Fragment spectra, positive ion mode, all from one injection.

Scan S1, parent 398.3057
strong (>30%): 158.0601 [C10H8NO+] 398.3054 [C26H40NO2+ (precursor)] 159.0681 [C10H9NO+•]
medium (5-30%): 130.0650 [C9H8N+]
weak (<5%): 74.0967 353.3432 313.2352 97.0016
Interpretation: Ion formula probably C26H40NO2+. RT = 5.9 min.
Structure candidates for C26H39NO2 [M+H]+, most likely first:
CCCCCCCCCCCCCCCC(=O)OCc1ccc2cccnc2c1 (in silico), p=0.05
quinolin-4-ylmethyl hexadecanoate, CCCCCCCCCCCCCCCC(=O)OCc1ccnc2ccccc12, p=0.05
not listed, p=0.90

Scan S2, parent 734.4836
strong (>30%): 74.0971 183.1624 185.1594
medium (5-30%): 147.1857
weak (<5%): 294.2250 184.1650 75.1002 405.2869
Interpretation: Not annotated. RT = 5.9 min

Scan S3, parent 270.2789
strong (>30%): 270.2790 [C17H36NO+ (precursor)]
medium (5-30%): 69.0707 [C5H9+] 70.0657 [C4H8N+] 83.0860 [C6H11+] 84.0811 [C5H10N+] 57.0705 [C4H9+] 55.0549 [C4H7+] 71.0860 [C5H11+] 97.1012 [C7H13+] 190.7764 259.8957 264.3179 137.8436
weak (<5%): 94.9318
Interpretation: The ion is C17H36NO+. RT = 5.9 min

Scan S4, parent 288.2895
strong (>30%): 288.2897 [C17H38NO2+ (precursor)] 106.0866 [C4H12NO2+]
medium (5-30%): 88.0761 [C4H10NO+] 217.9921 217.9654 57.0705 [C4H9+] 71.0862 [C5H11+] 70.0654 [C4H8N+] 82.8714 86.0272
Interpretation: The ion is C17H38NO2+. RT = 6.0 min.
Structure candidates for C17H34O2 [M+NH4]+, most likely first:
FA 17:0, CCCCCCCCCCCCCCCCC(=O)O, p=0.30
Methyl hexadecanoate, CCCCCCCCCCCCCCCC(=O)OC, p=0.09
not listed, p=0.61

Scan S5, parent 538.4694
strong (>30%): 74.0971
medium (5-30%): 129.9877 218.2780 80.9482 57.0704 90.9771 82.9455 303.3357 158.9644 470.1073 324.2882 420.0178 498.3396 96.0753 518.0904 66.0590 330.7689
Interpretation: No confident match or formula. RT = 6.1 min

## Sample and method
Source: Bacillus subtilis
Sample: treatment: sulfadimethoxine
Dataset: ChemProp2-Xenobiotic Metabolism
Keywords: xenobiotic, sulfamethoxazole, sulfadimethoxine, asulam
